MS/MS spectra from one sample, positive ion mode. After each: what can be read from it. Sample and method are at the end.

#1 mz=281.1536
mz=107.0491 int=100 [C7H7O+ (loss of C12H14O)], mz=133.0647 int=58 [C9H9O+ (loss of C10H12O)], mz=187.1116 int=42 [C13H15O+ (loss of C6H6O)], mz=147.0803 int=36 [C10H11O+ (loss of C9H10O)], mz=281.1531 int=15 [C19H21O2+ precursor], mz=161.0960 int=14 [C11H13O+ (loss of C8H8O)], mz=121.0647 int=7 [C8H9O+ (loss of C11H12O)], mz=262.1303 int=6, mz=145.0647 int=4 [C10H9O+ (loss of C9H12O)], mz=108.0523 int=4, mz=188.1150 int=3, mz=173.0961 int=3, mz=134.0680 int=3, mz=238.0940 int=2, mz=99.0440 int=2, mz=175.1116 int=2, mz=148.0838 int=2, mz=263.1315 int=2, mz=135.0805 int=2, mz=263.1642 int=2, mz=159.0803 int=2, mz=159.1168 int=2, mz=123.0416 int=2, mz=210.1485 int=1, mz=149.0959 int=1, mz=245.1538 int=1, mz=100.1122 int=1, mz=95.0490 int=1
Annotation?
Ion formula C19H21O2+; adduct and structure open. (p = 0.98). RT = 214 s

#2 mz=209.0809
mz=177.0545 int=100 [C10H9O3+ (loss of CH4O)], mz=55.0182 int=75 [C3H3O+ (loss of C8H10O3)], mz=149.0596 int=74 [C9H9O2+ (loss of C2H4O2)], mz=209.0807 int=72 [C11H13O4+ precursor], mz=191.1065 int=68, mz=121.0647 int=46 [C8H9O+ (loss of C3H4O3)], mz=99.0440 int=43 [C5H7O2+ (loss of C6H6O2)], mz=163.1116 int=43, mz=145.1011 int=35, mz=109.0648 int=33 [C7H9O+ (loss of C4H4O3)], mz=149.0960 int=31, mz=125.0597 int=31 [C7H9O2+ (loss of C4H4O2)], mz=151.0753 int=30 [C9H11O2+ (loss of C2H2O2)], mz=191.0703 int=28 [C11H11O3+ (loss of H2O)], mz=84.9597 int=28, mz=123.0804 int=26 [C8H11O+ (loss of C3H2O3)], mz=133.1011 int=25, mz=93.0699 int=25 [C7H9+ (loss of C4H4O4)], mz=151.1116 int=23, mz=121.1011 int=23 [C9H13+ (loss of C2O4)], mz=107.0855 int=22 [C8H11+ (loss of C3H2O4)], mz=181.0858 int=21 [C10H13O3+ (loss of CO)], mz=71.0492 int=20 [C4H7O+ (loss of C7H6O3)], mz=191.1428 int=17, mz=81.0335 int=17 [C5H5O+ (loss of C6H8O3)], mz=106.0413 int=17 [C7H6O+•], mz=81.0698 int=17 [C6H9+ (loss of C5H4O4)], mz=153.0909 int=16 [C9H13O2+ (loss of C2O2)]
Annotation?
Ion formula C11H13O4+; adduct and structure open. (p = 1.00). RT = 213 s

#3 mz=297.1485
mz=279.1375 int=100 [C19H19O2+ (loss of H2O)], mz=237.0907 int=73 [C16H13O2+ (loss of C3H8O)], mz=261.1270 int=42 [C19H17O+ (loss of 2 H2O)], mz=211.0751 int=31 [C14H11O2+ (loss of C5H10O)], mz=223.0754 int=26 [C15H11O2+ (loss of C4H10O)], mz=297.1468 int=24 [C19H21O3+ precursor], mz=223.1108 int=18 [C16H15O+ (loss of C3H6O2)], mz=251.1061 int=12 [C17H15O2+ (loss of C2H6O)], mz=251.1426 int=11 [C18H19O+ (loss of CH2O2)], mz=280.1407 int=10, mz=99.0804 int=10 [C6H11O+ (loss of C13H10O2)], mz=238.0957 int=10, mz=133.0647 int=10 [C9H9O+ (loss of C10H12O2)], mz=199.0753 int=9 [C13H11O2+ (loss of C6H10O)], mz=233.0960 int=8 [C17H13O+ (loss of C2H8O2)], mz=221.0958 int=7 [C16H13O+ (loss of C3H8O2)], mz=225.0907 int=7 [C15H13O2+ (loss of C4H8O)], mz=219.0805 int=6 [C16H11O+ (loss of C3H10O2)], mz=81.0699 int=6 [C6H9+], mz=239.1063 int=5 [C16H15O2+ (loss of C3H6O)], mz=250.0985 int=5, mz=209.0963 int=4 [C15H13O+ (loss of C4H8O2)], mz=107.0491 int=4, mz=183.0803 int=4, mz=262.1304 int=4, mz=205.0649 int=4, mz=233.1325 int=3, mz=95.0854 int=3
Identity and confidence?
Ion formula C19H21O3+; adduct and structure open. (p = 1.00). RT = 215 s

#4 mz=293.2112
mz=99.0440 int=100 [C5H7O2+ (loss of C13H22O)], mz=127.1116 int=94 [C8H15O+ (loss of C10H14O2)], mz=155.1064 int=68 [C9H15O2+ (loss of C9H14O)], mz=125.0960 int=57 [C8H13O+ (loss of C10H16O2)], mz=275.2001 int=57 [C18H27O2+ (loss of H2O)], mz=147.1168 int=53 [C11H15+ (loss of C7H14O3)], mz=71.0492 int=52 [C4H7O+], mz=123.0803 int=47 [C8H11O+ (loss of C10H18O2)], mz=107.0855 int=46 [C8H11+ (loss of C10H18O3)], mz=93.0699 int=43 [C7H9+], mz=153.0909 int=43 [C9H13O2+ (loss of C9H16O)], mz=135.1167 int=42 [C10H15+ (loss of C8H14O3)], mz=133.1010 int=42 [C10H13+ (loss of C8H16O3)], mz=95.0854 int=40 [C7H11+ (loss of C11H18O3)], mz=119.0855 int=39 [C9H11+ (loss of C9H18O3)], mz=109.0648 int=39 [C7H9O+ (loss of C11H20O2)], mz=149.0960 int=38 [C10H13O+ (loss of C8H16O2)], mz=135.0804 int=37 [C9H11O+ (loss of C9H18O2)], mz=175.1479 int=37 [C13H19+ (loss of C5H10O3)], mz=293.2102 int=37 [C18H29O3+ precursor], mz=81.0699 int=36 [C6H9+], mz=109.1011 int=33 [C8H13+ (loss of C10H16O3)], mz=85.0647 int=32 [C5H9O+], mz=189.1274 int=32 [C13H17O+ (loss of C5H12O2)], mz=171.1167 int=29, mz=99.0803 int=29 [C6H11O+ (loss of C12H18O2)], mz=105.0698 int=27 [C8H9+ (loss of C10H20O3)], mz=257.1895 int=26 [C18H25O+ (loss of 2 H2O)]
Best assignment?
Ion formula C18H29O3+; adduct and structure open. (p = 1.00). RT = 227 s

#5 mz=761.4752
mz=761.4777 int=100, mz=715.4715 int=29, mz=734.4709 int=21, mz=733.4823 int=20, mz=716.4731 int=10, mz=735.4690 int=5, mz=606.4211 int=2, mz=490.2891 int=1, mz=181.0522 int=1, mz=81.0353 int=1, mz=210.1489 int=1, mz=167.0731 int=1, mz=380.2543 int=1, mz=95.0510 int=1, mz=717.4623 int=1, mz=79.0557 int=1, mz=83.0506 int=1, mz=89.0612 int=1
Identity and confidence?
Unassigned. RT = 227 s

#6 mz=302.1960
mz=267.1590 int=100 [C15H23O4+ (loss of H2O + NH3)], mz=209.1171 int=69 [C12H17O3+ (loss of C3H11NO2)], mz=249.1484 int=44 [C15H21O3+ (loss of 2 H2O + NH3)], mz=198.1488 int=22 [C11H20NO2+ (loss of C4H8O3)], mz=86.0600 int=19, mz=167.1066 int=17 [C10H15O2+ (loss of C5H13NO3)], mz=184.1695 int=15 [C11H22NO+ (loss of C4H6O4)], mz=170.1537 int=14 [C10H20NO+ (loss of C5H8O4)], mz=191.1066 int=11 [C12H15O2+ (loss of C3H13NO3)], mz=231.1377 int=11 [C15H19O2+ (loss of H9NO3)], mz=99.0441 int=11 [C5H7O2+], mz=268.1621 int=10, mz=213.1483 int=10 [C12H21O3+ (loss of C3H7NO2)], mz=189.1273 int=8 [C13H17O+ (loss of C2H11NO4)], mz=207.1378 int=7 [C13H19O2+ (loss of C2H9NO3)], mz=123.0803 int=7 [C8H11O+ (loss of C7H17NO4)], mz=97.0649 int=7 [C6H9O+], mz=185.1171 int=7 [C10H17O3+ (loss of C5H11NO2)], mz=137.0597 int=7 [C8H9O2+ (loss of C7H19NO3)], mz=121.1011 int=6 [C9H13+ (loss of C6H15NO5)], mz=111.0805 int=6 [C7H11O+ (loss of C8H17NO4)], mz=141.0910 int=6 [C8H13O2+ (loss of C7H15NO3)], mz=149.0961 int=6 [C10H13O+ (loss of C5H15NO4)], mz=210.1205 int=5, mz=109.0648 int=5 [C7H9O+ (loss of C8H19NO4)], mz=101.0598 int=5 [C5H9O2+], mz=199.1526 int=5, mz=85.0648 int=5 [C5H9O+]
Identity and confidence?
Ion formula C15H28NO5+; adduct and structure open. (p = 1.00). RT = 210 s

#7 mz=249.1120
mz=249.1119 int=100 [C14H17O4+ precursor], mz=159.0803 int=15 [C11H11O+ (loss of C3H6O3)], mz=187.0753 int=14 [C12H11O2+ (loss of C2H6O2)], mz=189.0910 int=7 [C12H13O2+ (loss of C2H4O2)], mz=231.1014 int=7 [C14H15O3+ (loss of H2O)], mz=131.0855 int=7 [C10H11+ (loss of C4H6O4)], mz=204.0780 int=6 [C12H12O3+•], mz=161.0960 int=6 [C11H13O+ (loss of C3H4O3)], mz=231.1374 int=4, mz=191.1063 int=4 [C12H15O2+ (loss of C2H2O2)], mz=171.0801 int=4 [C12H11O+ (loss of C2H6O3)], mz=189.1272 int=4, mz=129.0697 int=4 [C10H9+ (loss of C4H8O4)], mz=157.0646 int=3 [C11H9O+ (loss of C3H8O3)], mz=221.1167 int=3 [C13H17O3+ (loss of CO)], mz=143.0855 int=3 [C11H11+ (loss of C3H6O4)], mz=199.0753 int=2 [C13H11O2+ (loss of CH6O2)], mz=219.1013 int=2 [C13H15O3+ (loss of CH2O)], mz=216.0786 int=2 [C13H12O3+•], mz=99.0439 int=2 [C5H7O2+ (loss of C9H10O2)], mz=149.0959 int=2 [C10H13O+ (loss of C4H4O3)], mz=173.0960 int=2 [C12H13O+ (loss of C2H4O3)], mz=213.1273 int=2, mz=135.0802 int=2 [C9H11O+ (loss of C5H6O3)], mz=171.1166 int=2 [C13H15+ (loss of CH2O4)], mz=173.0597 int=2 [C11H9O2+ (loss of C3H8O2)], mz=207.1374 int=2, mz=109.0649 int=2 [C7H9O+ (loss of C7H8O3)]
Annotation?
Ion formula C14H17O4+; adduct and structure open. (p = 1.00). RT = 212 s

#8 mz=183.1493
mz=72.0808 int=100 [C4H10N+ (loss of C6H9NO)], mz=100.0756 int=80 [C5H10NO+ (loss of C5H9N)], mz=57.0701 int=24 [C4H9+ (loss of C6H10N2O)], mz=123.0440 int=23, mz=156.1382 int=17 [C9H18NO+ (loss of HCN)], mz=113.9636 int=13, mz=95.0491 int=12 [C6H7O+ (loss of C4H12N2)], mz=155.0701 int=10, mz=131.9742 int=8, mz=83.0491 int=8 [C5H7O+ (loss of C5H12N2)], mz=165.0909 int=8, mz=123.0803 int=6 [C8H11O+ (loss of C2H8N2)], mz=159.9690 int=6, mz=125.0596 int=5, mz=140.0467 int=5, mz=137.0960 int=4 [C9H13O+ (loss of CH6N2)], mz=97.0648 int=4 [C6H9O+ (loss of C4H10N2)], mz=141.9585 int=4, mz=95.0855 int=3, mz=93.0698 int=3, mz=73.0841 int=3, mz=101.0790 int=3, mz=99.0804 int=3, mz=99.0440 int=3, mz=85.0647 int=3, mz=84.0807 int=2, mz=147.0803 int=2, mz=55.0545 int=2
Identity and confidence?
Ion formula C10H19N2O+; adduct and structure open. (p = 1.00). RT = 213 s

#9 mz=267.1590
mz=209.1171 int=100 [C12H17O3+ (loss of C3H6O)], mz=249.1484 int=49 [C15H21O3+ (loss of H2O)], mz=267.1584 int=45 [C15H23O4+ precursor], mz=167.1066 int=21 [C10H15O2+ (loss of C5H8O2)], mz=191.1066 int=20 [C12H15O2+ (loss of C3H8O2)], mz=99.0440 int=19 [C5H7O2+ (loss of C10H16O2)], mz=215.0933 int=18, mz=231.1377 int=17 [C15H19O2+ (loss of 2 H2O)], mz=207.1378 int=15 [C13H19O2+ (loss of C2H4O2)], mz=189.1273 int=14 [C13H17O+ (loss of C2H6O3)], mz=123.0803 int=13 [C8H11O+ (loss of C7H12O3)], mz=149.0961 int=13 [C10H13O+ (loss of C5H10O3)], mz=125.0596 int=12 [C7H9O2+ (loss of C8H14O2)], mz=121.1011 int=9 [C9H13+ (loss of C6H10O4)], mz=141.0909 int=9 [C8H13O2+ (loss of C7H10O2)], mz=111.0803 int=8 [C7H11O+ (loss of C8H12O3)], mz=101.0597 int=7 [C5H9O2+ (loss of C10H14O2)], mz=210.1204 int=7, mz=163.1115 int=7 [C11H15O+ (loss of C4H8O3)], mz=107.0855 int=6 [C8H11+ (loss of C7H12O4)], mz=213.1274 int=6 [C15H17O+ (loss of 3 H2O)], mz=171.1166 int=6 [C13H15+ (loss of C2H8O4)], mz=139.0753 int=6 [C8H11O2+ (loss of C7H12O2)], mz=109.0648 int=6 [C7H9O+ (loss of C8H14O3)], mz=173.0959 int=6 [C12H13O+ (loss of C3H10O3)], mz=197.1169 int=6 [C11H17O3+ (loss of C4H6O)], mz=125.0960 int=5 [C8H13O+ (loss of C7H10O3)], mz=135.0803 int=5 [C9H11O+ (loss of C6H12O3)]
What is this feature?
Ion formula C15H23O4+; adduct and structure open. (p = 1.00). RT = 210 s

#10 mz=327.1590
mz=137.0596 int=100 [C8H9O2+ (loss of C12H14O2)], mz=163.0752 int=80 [C10H11O2+ (loss of C10H12O2)], mz=133.0647 int=42 [C9H9O+ (loss of C11H14O3)], mz=327.1585 int=18 [C20H23O4+ precursor], mz=295.1326 int=18 [C19H19O3+ (loss of CH4O)], mz=151.0752 int=16 [C9H11O2+ (loss of C11H12O2)], mz=131.0491 int=13 [C9H7O+ (loss of C11H16O3)], mz=145.0647 int=8 [C10H9O+ (loss of C10H14O3)], mz=135.0804 int=7 [C9H11O+ (loss of C11H12O3)], mz=121.0647 int=7 [C8H9O+], mz=263.1063 int=6 [C18H15O2+ (loss of C2H8O2)], mz=59.0494 int=5 [C3H7O+], mz=138.0629 int=5, mz=164.0785 int=5, mz=103.0542 int=4, mz=175.0752 int=3, mz=203.1066 int=3, mz=189.0909 int=3, mz=157.0648 int=3, mz=149.0595 int=3, mz=147.0804 int=3, mz=235.1115 int=3, mz=177.0909 int=2, mz=296.1359 int=2, mz=210.1486 int=2, mz=134.0680 int=2, mz=105.0699 int=2, mz=117.0910 int=2
What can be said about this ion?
Ion formula C20H23O4+; adduct and structure open. (p = 1.00). RT = 218 s.
Candidates, with the chance of each: 0.30 Secoisolariciresinol, COc1cc(CC(CO)C(CO)Cc2ccc(O)c(OC)c2)ccc1O as [M+H-2H2O]+; 0.03 COc1ccc2c(c1)CC(C1COc3ccc(OC)cc3C1)CO2 as [M+H]+; 0.67 none of these

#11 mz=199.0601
mz=140.0466 int=100 [C7H8O3+•], mz=155.0701 int=35 [C8H11O3+ (loss of CO2)], mz=123.0439 int=21 [C7H7O2+ (loss of C2H4O3)], mz=95.0490 int=20 [C6H7O+ (loss of C3H4O4)], mz=170.1537 int=15, mz=125.0024 int=8, mz=181.0494 int=6 [C9H9O4+ (loss of H2O)], mz=199.0598 int=5 [C9H11O5+ precursor], mz=158.0027 int=5, mz=176.0131 int=5, mz=141.0499 int=3, mz=146.9612 int=3, mz=167.0336 int=3 [C8H7O4+ (loss of CH4O)], mz=128.9506 int=3, mz=71.0855 int=2, mz=171.1573 int=2, mz=106.9918 int=2, mz=88.1120 int=2, mz=173.0806 int=2, mz=158.9611 int=2, mz=74.0963 int=2, mz=181.0853 int=1, mz=156.0734 int=1, mz=85.0648 int=1, mz=100.0756 int=1, mz=121.0283 int=1 [C7H5O2+ (loss of C2H6O3)], mz=53.0389 int=1 [C4H5+ (loss of C5H6O5)], mz=135.9452 int=1
Best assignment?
Level 3: C9H10O5 | [M+H]+ | Syringic acid or isomer | O=C(O)c1cc(OC)c(O)c(OC)c1. RT = 220 s

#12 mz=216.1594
mz=198.1488 int=100 [C11H20NO2+ (loss of H2O)], mz=170.1538 int=72 [C10H20NO+ (loss of CH2O2)], mz=88.1120 int=10 [C5H14N+ (loss of C6H8O3)], mz=199.1522 int=7, mz=216.1597 int=5 [C11H22NO3+ precursor], mz=171.1573 int=5, mz=85.0647 int=5 [C5H9O+ (loss of C6H13NO2)], mz=71.0855 int=4 [C5H11+ (loss of C6H11NO3)], mz=198.1860 int=3, mz=152.1430 int=2, mz=180.1381 int=2, mz=111.0439 int=1, mz=110.0599 int=1
Identity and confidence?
Likely formula C11H21NO3 ([M+H]+, ion C11H22NO3+). (p = 0.99). RT = 219 s.
Candidates for C11H21NO3 [M+H]+, with the chance of each: 0.39 6-oxo-6-(pentylamino)hexanoic acid, CCCCCNC(=O)CCCCC(=O)O; 0.19 6-(3-methylbutylamino)-6-oxohexanoic acid, CC(C)CCNC(=O)CCCCC(=O)O; 0.09 6-(2-methylbutylamino)-6-oxohexanoic acid, CCC(C)CNC(=O)CCCCC(=O)O; 0.33 none of these

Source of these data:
Source given for the study: built environment
Mass spectrometer: Q Exactive
Preparation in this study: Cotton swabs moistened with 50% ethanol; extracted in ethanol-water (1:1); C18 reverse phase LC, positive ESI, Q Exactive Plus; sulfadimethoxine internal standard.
Surface location: floor_lab
Extract: 50% ethanol
Setting: research building
Material: cloth surface swab
Method: C18 positive ESI Q Exactive Plus
Study: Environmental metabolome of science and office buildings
